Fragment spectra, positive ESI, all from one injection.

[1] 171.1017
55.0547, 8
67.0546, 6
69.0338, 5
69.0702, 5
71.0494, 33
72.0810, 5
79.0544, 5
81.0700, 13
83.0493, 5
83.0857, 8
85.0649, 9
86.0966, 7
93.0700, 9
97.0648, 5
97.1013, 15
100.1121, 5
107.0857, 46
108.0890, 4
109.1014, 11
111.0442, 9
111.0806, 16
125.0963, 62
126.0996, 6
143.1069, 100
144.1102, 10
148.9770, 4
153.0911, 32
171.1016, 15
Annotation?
Composition C9H15O3+; not identified further. RT = 2.7 min.
Fragment ions: 55.0547 = C4H7+; 67.0546 = C5H7+; 69.0338 = C4H5O+; 69.0702 = C5H9+; 71.0494 = C4H7O+; 79.0544 = C6H7+ (loss of C3H8O3); 81.0700 = C6H9+ (loss of C3H6O3); 83.0493 = C5H7O+ (loss of C4H8O2); 83.0857 = C6H11+ (loss of C3H4O3); 85.0649 = C5H9O+ (loss of C4H6O2); 93.0700 = C7H9+ (loss of C2H6O3); 97.0648 = C6H9O+ (loss of C3H6O2); 97.1013 = C7H13+ (loss of C2H2O3); 107.0857 = C8H11+ (loss of CH2O2 + H2O); 109.1014 = C8H13+ (loss of CH2O3); 111.0442 = C6H7O2+ (loss of C3H8O); 111.0806 = C7H11O+ (loss of C2H4O2); 125.0963 = C8H13O+ (loss of CH2O2); 143.1069 = C8H15O2+ (loss of CO); 153.0911 = C9H13O2+ (loss of H2O); 171.1016 = precursor

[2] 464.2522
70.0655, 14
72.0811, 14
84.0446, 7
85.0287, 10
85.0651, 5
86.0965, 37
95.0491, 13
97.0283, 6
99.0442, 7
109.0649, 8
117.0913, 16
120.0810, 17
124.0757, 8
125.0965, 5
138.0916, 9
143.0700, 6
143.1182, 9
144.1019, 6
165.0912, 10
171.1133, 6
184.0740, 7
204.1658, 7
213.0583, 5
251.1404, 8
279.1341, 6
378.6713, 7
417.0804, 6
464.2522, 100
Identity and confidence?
C25H35N3NaO4+; most likely C25H35N3O4 as [M+Na]+. No structure assigned. This ion alone may not settle the call. RT = 2.7 min.
Fragment ions: 70.0655 = C4H8N+; 72.0811 = C4H10N+; 84.0446 = C4H6NO+; 85.0287 = C4H5O2+; 85.0651 = C5H9O+; 86.0965 = C5H12N+; 95.0491 = C6H7O+; 97.0283 = C5H5O2+; 99.0442 = C5H7O2+; 109.0649 = C7H9O+; 117.0913 = C6H13O2+; 120.0810 = C8H10N+; 124.0757 = C7H10NO+; 125.0965 = C8H13O+; 138.0916 = C8H12NO+; 143.0700 = C7H11O3+; 143.1182 = C7H15N2O+; 144.1019 = C7H14NO2+; 165.0912 = C10H13O2+; 171.1133 = C8H15N2O2+; 184.0740 = C10H11NNaO+; 251.1404 = C16H20NaO+; 279.1341 = C14H19N2O4+; 464.2522 = precursor

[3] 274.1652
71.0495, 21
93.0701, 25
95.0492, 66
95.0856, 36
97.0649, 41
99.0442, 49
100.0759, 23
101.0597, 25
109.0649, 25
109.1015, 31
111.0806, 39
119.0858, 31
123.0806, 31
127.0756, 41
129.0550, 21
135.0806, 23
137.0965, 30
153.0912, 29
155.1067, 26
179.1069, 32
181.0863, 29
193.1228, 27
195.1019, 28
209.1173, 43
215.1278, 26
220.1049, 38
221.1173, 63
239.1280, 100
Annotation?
Composition C13H24NO5+; not identified further. RT = 2.7 min.
Fragment ions: 71.0495 = C4H7O+; 93.0701 = C7H9+; 95.0492 = C6H7O+; 95.0856 = C7H11+; 97.0649 = C6H9O+; 99.0442 = C5H7O2+; 101.0597 = C5H9O2+; 109.0649 = C7H9O+; 109.1015 = C8H13+; 111.0806 = C7H11O+; 119.0858 = C9H11+; 123.0806 = C8H11O+; 127.0756 = C7H11O2+; 129.0550 = C6H9O3+; 135.0806 = C9H11O+; 137.0965 = C9H13O+; 153.0912 = C9H13O2+; 155.1067 = C9H15O2+; 179.1069 = C11H15O2+ (loss of C2H9NO3); 181.0863 = C10H13O3+ (loss of C3H11NO2); 193.1228 = C12H17O2+ (loss of CH7NO3); 195.1019 = C11H15O3+ (loss of C2H9NO2); 209.1173 = C12H17O3+ (loss of CH7NO2); 215.1278 = C11H19O4+ (loss of C2H5NO); 221.1173 = C13H17O3+ (loss of 2 H2O + NH3); 239.1280 = C13H19O4+ (loss of H2O + NH3)

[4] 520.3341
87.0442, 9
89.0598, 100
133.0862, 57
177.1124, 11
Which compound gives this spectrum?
undecaethylene glycol, C22H46O12, [M+NH4]+, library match (level 2). SMILES OCCOCCOCCOCCOCCOCCOCCOCCOCCOCCOCCO. RT = 2.7 min.
Fragment ions: 87.0442 = C4H7O2+; 89.0598 = C4H9O2+; 133.0862 = C6H13O3+; 177.1124 = C8H17O4+

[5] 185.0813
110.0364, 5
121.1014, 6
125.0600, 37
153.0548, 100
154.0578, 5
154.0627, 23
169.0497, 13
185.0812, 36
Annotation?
C9H13O4+; most likely C9H12O4 as [M+H]+. No structure assigned. RT = 2.7 min.
Fragment ions: 125.0600 = C7H9O2+ (loss of C2H4O2); 153.0548 = C8H9O3+ (loss of CH4O); 154.0627 = C8H10O3+•; 169.0497 = C8H9O4+ (loss of CH4); 185.0812 = precursor
Chance of each structure for C9H12O4 [M+H]+: 3,4,5-Trimethoxyphenol, COc1cc(O)cc(OC)c1OC: 0.14; 2,4,5-trimethoxyphenol, COc1cc(OC)c(OC)cc1O: 0.14; 2,4,6-Trimethoxyphenol, COc1cc(OC)c(O)c(OC)c1: 0.03; something else: 0.69

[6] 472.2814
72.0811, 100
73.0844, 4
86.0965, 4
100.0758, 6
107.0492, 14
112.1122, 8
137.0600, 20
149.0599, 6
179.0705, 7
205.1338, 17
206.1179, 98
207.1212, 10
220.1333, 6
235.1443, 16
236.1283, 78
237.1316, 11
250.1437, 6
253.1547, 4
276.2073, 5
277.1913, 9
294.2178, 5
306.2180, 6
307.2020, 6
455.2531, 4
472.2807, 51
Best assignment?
C26H38N3O5+; most likely C26H37N3O5 as [M+H]+. No structure assigned. RT = 2.7 min.
Fragment ions: 72.0811 = C4H10N+; 86.0965 = C5H12N+; 100.0758 = C5H10NO+; 107.0492 = C7H7O+; 112.1122 = C7H14N+; 137.0600 = C8H9O2+; 149.0599 = C9H9O2+; 179.0705 = C10H11O3+; 205.1338 = C12H17N2O+; 206.1179 = C12H16NO2+; 220.1333 = C13H18NO2+; 235.1443 = C13H19N2O2+; 236.1283 = C13H18NO3+; 250.1437 = C14H20NO3+; 253.1547 = C13H21N2O3+; 276.2073 = C16H26N3O+; 277.1913 = C16H25N2O2+; 294.2178 = C16H28N3O2+; 306.2180 = C17H28N3O2+; 307.2020 = C17H27N2O3+; 472.2807 = precursor
Chance of each structure for C26H37N3O5 [M+H]+: COc1cc(CCC(=O)NCCCN(CCCCN)C(=O)CCc2ccc(O)cc2)ccc1O (in silico): 0.12; COc1cc(CCC(=O)N(CCCCN)CCCNC(=O)CCc2ccc(O)cc2)ccc1O (in silico): 0.05; something else: 0.83

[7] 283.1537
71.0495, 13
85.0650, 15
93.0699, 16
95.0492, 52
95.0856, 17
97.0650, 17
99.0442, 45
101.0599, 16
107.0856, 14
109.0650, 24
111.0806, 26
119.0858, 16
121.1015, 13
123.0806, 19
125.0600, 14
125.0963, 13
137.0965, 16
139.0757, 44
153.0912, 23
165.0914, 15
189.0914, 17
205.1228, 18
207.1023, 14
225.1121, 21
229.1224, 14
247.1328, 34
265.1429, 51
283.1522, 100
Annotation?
Unassigned. RT = 2.7 min

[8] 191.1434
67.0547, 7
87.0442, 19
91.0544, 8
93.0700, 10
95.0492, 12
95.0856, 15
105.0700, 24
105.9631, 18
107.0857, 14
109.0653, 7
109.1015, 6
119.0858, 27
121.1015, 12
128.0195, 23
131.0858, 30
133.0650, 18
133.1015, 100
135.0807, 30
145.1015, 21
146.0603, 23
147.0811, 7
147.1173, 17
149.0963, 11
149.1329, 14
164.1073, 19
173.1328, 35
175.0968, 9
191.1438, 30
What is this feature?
Composition C13H19O+; not identified further. RT = 2.7 min.
Fragment ions: 67.0547 = C5H7+; 91.0544 = C7H7+; 93.0700 = C7H9+ (loss of C6H10O); 95.0492 = C6H7O+ (loss of C7H12); 95.0856 = C7H11+ (loss of C6H8O); 105.0700 = C8H9+ (loss of C5H10O); 107.0857 = C8H11+ (loss of C5H8O); 109.0653 = C7H9O+ (loss of C6H10); 109.1015 = C8H13+ (loss of C5H6O); 119.0858 = C9H11+ (loss of C4H8O); 121.1015 = C9H13+ (loss of C4H6O); 131.0858 = C10H11+ (loss of C3H8O); 133.0650 = C9H9O+ (loss of C4H10); 133.1015 = C10H13+ (loss of C3H6O); 135.0807 = C9H11O+ (loss of C4H8); 145.1015 = C11H13+ (loss of C2H6O); 147.0811 = C10H11O+ (loss of C3H8); 147.1173 = C11H15+ (loss of C2H4O); 149.0963 = C10H13O+ (loss of C3H6); 149.1329 = C11H17+ (loss of C2H2O); 173.1328 = C13H17+ (loss of H2O); 191.1438 = precursor

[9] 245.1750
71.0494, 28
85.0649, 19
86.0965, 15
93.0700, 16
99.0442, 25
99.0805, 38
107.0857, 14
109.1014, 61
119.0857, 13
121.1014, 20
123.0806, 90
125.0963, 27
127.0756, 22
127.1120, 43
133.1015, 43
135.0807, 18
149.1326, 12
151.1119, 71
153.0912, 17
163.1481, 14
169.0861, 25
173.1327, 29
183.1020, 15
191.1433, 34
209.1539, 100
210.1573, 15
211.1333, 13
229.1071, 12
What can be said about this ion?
Best formula C13H24O4 as [M+H]+; not identified further. RT = 2.7 min.
Fragment ions: 71.0494 = C4H7O+; 85.0649 = C5H9O+; 93.0700 = C7H9+; 99.0442 = C5H7O2+; 99.0805 = C6H11O+; 107.0857 = C8H11+; 109.1014 = C8H13+; 119.0857 = C9H11+; 121.1014 = C9H13+; 123.0806 = C8H11O+; 125.0963 = C8H13O+; 127.0756 = C7H11O2+; 127.1120 = C8H15O+; 133.1015 = C10H13+; 149.1326 = C11H17+ (loss of C2H8O4); 151.1119 = C10H15O+ (loss of C3H10O3); 163.1481 = C12H19+ (loss of CH6O4); 173.1327 = C13H17+ (loss of H8O4); 183.1020 = C10H15O3+ (loss of C3H10O); 191.1433 = C13H19O+ (loss of 3 H2O); 209.1539 = C13H21O2+ (loss of 2 H2O); 211.1333 = C12H19O3+ (loss of CH6O)

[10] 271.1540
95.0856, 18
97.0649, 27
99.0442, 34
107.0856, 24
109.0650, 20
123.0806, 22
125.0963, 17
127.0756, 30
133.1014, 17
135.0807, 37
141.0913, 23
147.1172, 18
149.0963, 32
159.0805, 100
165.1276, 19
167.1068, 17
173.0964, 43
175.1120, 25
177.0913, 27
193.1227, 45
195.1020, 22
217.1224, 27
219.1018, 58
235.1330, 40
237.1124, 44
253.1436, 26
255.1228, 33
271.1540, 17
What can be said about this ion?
Composition C14H23O5+; not identified further. RT = 2.7 min.
Fragment ions: 95.0856 = C7H11+; 97.0649 = C6H9O+; 99.0442 = C5H7O2+; 107.0856 = C8H11+; 109.0650 = C7H9O+; 123.0806 = C8H11O+; 125.0963 = C8H13O+; 127.0756 = C7H11O2+; 133.1014 = C10H13+; 135.0807 = C9H11O+; 141.0913 = C8H13O2+; 147.1172 = C11H15+; 149.0963 = C10H13O+; 159.0805 = C11H11O+; 165.1276 = C11H17O+; 167.1068 = C10H15O2+; 173.0964 = C12H13O+ (loss of C2H10O4); 175.1120 = C12H15O+ (loss of C2H8O4); 177.0913 = C11H13O2+ (loss of C3H10O3); 193.1227 = C12H17O2+ (loss of C2H6O3); 195.1020 = C11H15O3+ (loss of C3H8O2); 217.1224 = C14H17O2+ (loss of 3 H2O); 219.1018 = C13H15O3+ (loss of CH8O2); 235.1330 = C14H19O3+ (loss of 2 H2O); 237.1124 = C13H17O4+ (loss of CH6O); 253.1436 = C14H21O4+ (loss of H2O); 255.1228 = C13H19O5+ (loss of CH4); 271.1540 = precursor

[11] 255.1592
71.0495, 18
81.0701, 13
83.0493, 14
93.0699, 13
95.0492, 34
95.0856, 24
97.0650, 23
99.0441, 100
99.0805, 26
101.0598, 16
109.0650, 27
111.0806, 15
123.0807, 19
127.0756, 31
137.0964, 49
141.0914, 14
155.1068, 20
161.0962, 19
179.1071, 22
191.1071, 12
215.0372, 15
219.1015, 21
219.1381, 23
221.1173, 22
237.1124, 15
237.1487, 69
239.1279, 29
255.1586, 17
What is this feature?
Composition C14H23O4+; not identified further. RT = 2.7 min.
Fragment ions: 71.0495 = C4H7O+; 81.0701 = C6H9+; 83.0493 = C5H7O+; 93.0699 = C7H9+; 95.0492 = C6H7O+; 95.0856 = C7H11+; 97.0650 = C6H9O+; 99.0441 = C5H7O2+; 99.0805 = C6H11O+; 101.0598 = C5H9O2+; 109.0650 = C7H9O+; 111.0806 = C7H11O+; 123.0807 = C8H11O+; 127.0756 = C7H11O2+; 137.0964 = C9H13O+; 141.0914 = C8H13O2+; 155.1068 = C9H15O2+; 161.0962 = C11H13O+ (loss of C3H10O3); 179.1071 = C11H15O2+ (loss of C3H8O2); 191.1071 = C12H15O2+ (loss of C2H8O2); 219.1381 = C14H19O2+ (loss of 2 H2O); 221.1173 = C13H17O3+ (loss of CH6O); 237.1487 = C14H21O3+ (loss of H2O); 239.1279 = C13H19O4+ (loss of CH4); 255.1586 = precursor

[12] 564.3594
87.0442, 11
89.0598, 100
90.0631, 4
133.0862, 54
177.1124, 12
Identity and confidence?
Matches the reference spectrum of dodecaethylene glycol. Formula C24H50O13, ion [M+NH4]+, structure OCCOCCOCCOCCOCCOCCOCCOCCOCCOCCOCCOCCO. RT = 2.7 min.
Fragment ions: 87.0442 = C4H7O2+; 89.0598 = C4H9O2+; 133.0862 = C6H13O3+; 177.1124 = C8H17O4+

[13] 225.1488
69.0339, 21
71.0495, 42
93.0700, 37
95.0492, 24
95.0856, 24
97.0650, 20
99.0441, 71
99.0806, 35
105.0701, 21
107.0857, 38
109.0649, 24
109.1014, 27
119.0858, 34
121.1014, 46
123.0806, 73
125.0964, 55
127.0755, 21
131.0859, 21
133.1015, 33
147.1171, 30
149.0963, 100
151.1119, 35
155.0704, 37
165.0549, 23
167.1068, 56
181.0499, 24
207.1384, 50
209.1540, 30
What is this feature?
Composition C13H21O3+; not identified further. RT = 2.8 min.
Fragment ions: 69.0339 = C4H5O+; 71.0495 = C4H7O+; 93.0700 = C7H9+; 95.0492 = C6H7O+; 95.0856 = C7H11+; 97.0650 = C6H9O+; 99.0441 = C5H7O2+; 99.0806 = C6H11O+; 105.0701 = C8H9+; 107.0857 = C8H11+; 109.0649 = C7H9O+; 109.1014 = C8H13+; 119.0858 = C9H11+; 121.1014 = C9H13+; 123.0806 = C8H11O+; 125.0964 = C8H13O+; 127.0755 = C7H11O2+ (loss of C6H10O); 131.0859 = C10H11+ (loss of C3H10O3); 133.1015 = C10H13+ (loss of C3H8O3); 147.1171 = C11H15+ (loss of C2H6O3); 149.0963 = C10H13O+ (loss of C3H8O2); 151.1119 = C10H15O+ (loss of C3H6O2); 155.0704 = C8H11O3+ (loss of C5H10); 167.1068 = C10H15O2+ (loss of C3H6O); 207.1384 = C13H19O2+ (loss of H2O)

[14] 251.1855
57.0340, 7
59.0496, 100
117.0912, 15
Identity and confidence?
C12H27O5+; most likely C12H26O5 as [M+H]+. No structure assigned. RT = 2.8 min.
Fragment ions: 57.0340 = C3H5O+; 59.0496 = C3H7O+; 117.0912 = C6H13O2+
Chance of each structure for C12H26O5 [M+H]+: Tetrapropylene glycol, CC(O)COC(C)COC(C)COC(C)CO: 0.48; CC(O)COCC(C)OC(C)COCC(C)O: 0.05; 1-[2-[2-(2-hydroxypropoxy)propoxy]propoxy]propan-2-ol, CC(O)COCC(C)OCC(C)OCC(C)O: 0.04; CC(O)COC(C)COCC(C)OCC(C)O: 0.04; something else: 0.39

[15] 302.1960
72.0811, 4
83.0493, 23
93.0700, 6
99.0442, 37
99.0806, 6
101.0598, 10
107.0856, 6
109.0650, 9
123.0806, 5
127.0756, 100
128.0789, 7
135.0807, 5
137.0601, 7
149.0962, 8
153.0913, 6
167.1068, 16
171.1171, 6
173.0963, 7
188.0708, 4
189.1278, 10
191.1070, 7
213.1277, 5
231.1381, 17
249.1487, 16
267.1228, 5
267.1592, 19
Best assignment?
C15H28NO5+; most likely C15H24O5 as [M+NH4]+. No structure assigned. RT = 2.8 min.
Fragment ions: 83.0493 = C5H7O+; 93.0700 = C7H9+; 99.0442 = C5H7O2+; 99.0806 = C6H11O+; 101.0598 = C5H9O2+; 107.0856 = C8H11+; 109.0650 = C7H9O+; 123.0806 = C8H11O+; 127.0756 = C7H11O2+; 135.0807 = C9H11O+; 137.0601 = C8H9O2+; 149.0962 = C10H13O+; 153.0913 = C9H13O2+; 167.1068 = C10H15O2+; 171.1171 = C13H15+; 173.0963 = C12H13O+; 189.1278 = C13H17O+; 191.1070 = C12H15O2+; 213.1277 = C15H17O+ (loss of H11NO4); 231.1381 = C15H19O2+ (loss of H9NO3); 249.1487 = C15H21O3+ (loss of 2 H2O + NH3); 267.1592 = C15H23O4+ (loss of H2O + NH3)
Chance of each structure for C15H24O5 [M+NH4]+: 14-hydroxypentadecane-2,5,8,11-tetrone, CC(=O)CCC(=O)CCC(=O)CCC(=O)CCC(C)O: 0.15; something else: 0.85

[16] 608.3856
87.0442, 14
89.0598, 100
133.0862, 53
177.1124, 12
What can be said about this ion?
C26H54O14, [M+NH4]+: HO-PEG13-OH or an isomer (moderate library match). OCCOCCOCCOCCOCCOCCOCCOCCOCCOCCOCCOCCOCCO. RT = 2.8 min.
Fragment ions: 87.0442 = C4H7O2+; 89.0598 = C4H9O2+; 133.0862 = C6H13O3+; 177.1124 = C8H17O4+

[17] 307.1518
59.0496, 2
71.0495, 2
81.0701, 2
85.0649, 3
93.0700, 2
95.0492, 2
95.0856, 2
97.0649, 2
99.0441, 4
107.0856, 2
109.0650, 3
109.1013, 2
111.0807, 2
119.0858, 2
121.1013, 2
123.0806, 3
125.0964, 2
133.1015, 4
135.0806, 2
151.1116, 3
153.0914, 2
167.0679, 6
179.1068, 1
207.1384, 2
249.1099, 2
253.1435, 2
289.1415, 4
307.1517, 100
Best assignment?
C15H24NaO5+; most likely C15H24O5 as [M+Na]+. No structure assigned. RT = 2.8 min.
Fragment ions: 59.0496 = C3H7O+; 71.0495 = C4H7O+; 81.0701 = C6H9+; 85.0649 = C5H9O+; 93.0700 = C7H9+; 95.0492 = C6H7O+; 95.0856 = C7H11+; 97.0649 = C6H9O+; 99.0441 = C5H7O2+; 107.0856 = C8H11+; 109.0650 = C7H9O+; 109.1013 = C8H13+; 111.0807 = C7H11O+; 119.0858 = C9H11+; 121.1013 = C9H13+; 123.0806 = C8H11O+; 125.0964 = C8H13O+; 133.1015 = C10H13+; 135.0806 = C9H11O+; 151.1116 = C10H15O+; 153.0914 = C9H13O2+; 167.0679 = C7H12NaO3+; 179.1068 = C11H15O2+; 207.1384 = C13H19O2+; 249.1099 = C12H18NaO4+ (loss of C3H6O); 253.1435 = C14H21O4+ (loss of CH3NaO); 289.1415 = C15H22NaO4+ (loss of H2O); 307.1517 = precursor

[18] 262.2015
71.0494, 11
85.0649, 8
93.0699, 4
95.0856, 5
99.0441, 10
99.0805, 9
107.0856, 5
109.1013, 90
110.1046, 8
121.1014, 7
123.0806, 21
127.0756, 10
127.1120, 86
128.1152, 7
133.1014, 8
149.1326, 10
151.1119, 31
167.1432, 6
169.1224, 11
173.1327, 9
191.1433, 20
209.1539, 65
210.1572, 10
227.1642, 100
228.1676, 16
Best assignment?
C13H28NO4+; most likely C13H24O4 as [M+NH4]+. No structure assigned. RT = 2.8 min.
Fragment ions: 71.0494 = C4H7O+; 85.0649 = C5H9O+; 93.0699 = C7H9+; 95.0856 = C7H11+; 99.0441 = C5H7O2+; 99.0805 = C6H11O+; 107.0856 = C8H11+; 109.1013 = C8H13+; 121.1014 = C9H13+; 123.0806 = C8H11O+; 127.0756 = C7H11O2+; 127.1120 = C8H15O+; 133.1014 = C10H13+; 149.1326 = C11H17+; 151.1119 = C10H15O+; 167.1432 = C11H19O+ (loss of C2H9NO3); 169.1224 = C10H17O2+ (loss of C3H11NO2); 173.1327 = C13H17+ (loss of H11NO4); 191.1433 = C13H19O+ (loss of H9NO3); 209.1539 = C13H21O2+ (loss of 2 H2O + NH3); 227.1642 = C13H23O3+ (loss of H2O + NH3)
Chance of each structure for C13H24O4 [M+NH4]+: CC(=O)CCC(O)C1(C)CCC(C(C)(C)O)O1: 0.11; something else: 0.89

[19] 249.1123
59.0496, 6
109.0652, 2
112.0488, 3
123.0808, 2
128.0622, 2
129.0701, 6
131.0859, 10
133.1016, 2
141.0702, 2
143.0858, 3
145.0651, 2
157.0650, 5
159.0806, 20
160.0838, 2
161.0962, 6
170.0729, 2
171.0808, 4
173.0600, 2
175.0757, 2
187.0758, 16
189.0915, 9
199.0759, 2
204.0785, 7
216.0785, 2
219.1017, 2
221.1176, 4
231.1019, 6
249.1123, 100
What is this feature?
Composition C14H17O4+; not identified further. RT = 2.8 min.
Fragment ions: 59.0496 = C3H7O+; 109.0652 = C7H9O+; 123.0808 = C8H11O+; 128.0622 = C10H8+•; 129.0701 = C10H9+; 131.0859 = C10H11+; 133.1016 = C10H13+; 141.0702 = C11H9+; 143.0858 = C11H11+; 145.0651 = C10H9O+; 157.0650 = C11H9O+ (loss of C3H8O3); 159.0806 = C11H11O+ (loss of C3H6O3); 161.0962 = C11H13O+ (loss of C3H4O3); 171.0808 = C12H11O+ (loss of C2H6O3); 173.0600 = C11H9O2+ (loss of C3H8O2); 175.0757 = C11H11O2+ (loss of C3H6O2); 187.0758 = C12H11O2+ (loss of C2H6O2); 189.0915 = C12H13O2+ (loss of C2H4O2); 199.0759 = C13H11O2+ (loss of CH6O2); 204.0785 = C12H12O3+•; 216.0785 = C13H12O3+•; 219.1017 = C13H15O3+ (loss of CH2O); 221.1176 = C13H17O3+ (loss of CO); 231.1019 = C14H15O3+ (loss of H2O); 249.1123 = precursor

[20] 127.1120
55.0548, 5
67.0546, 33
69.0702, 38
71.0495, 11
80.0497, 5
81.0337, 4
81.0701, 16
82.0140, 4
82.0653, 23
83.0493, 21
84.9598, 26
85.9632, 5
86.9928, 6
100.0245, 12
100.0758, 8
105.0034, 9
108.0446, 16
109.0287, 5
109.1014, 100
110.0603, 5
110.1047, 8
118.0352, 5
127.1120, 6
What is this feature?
Composition C8H15O+; not identified further. RT = 2.8 min.
Fragment ions: 55.0548 = C4H7+ (loss of C4H8O); 67.0546 = C5H7+ (loss of C3H8O); 69.0702 = C5H9+ (loss of C3H6O); 71.0495 = C4H7O+ (loss of C4H8); 81.0701 = C6H9+ (loss of C2H6O); 83.0493 = C5H7O+ (loss of C3H8); 109.1014 = C8H13+ (loss of H2O); 127.1120 = precursor
Chance of each structure for C8H14O [M+H]+: sulcatone, CC(=O)CCC=C(C)C: 0.32; 5-Octen-2-one, CCC=CCCC(C)=O: 0.05; 5-Methyl-5-hepten-2-one, CC=C(C)CCC(C)=O: 0.05; something else: 0.58

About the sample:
Organism or sample type: Homo sapiens
Acquired on: Q Exactive
Study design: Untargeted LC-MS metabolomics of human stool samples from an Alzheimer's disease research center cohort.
Material: stool
Study: U19 Stanford ADRC Samples
Tags: metabolomics, stool samples
MassIVE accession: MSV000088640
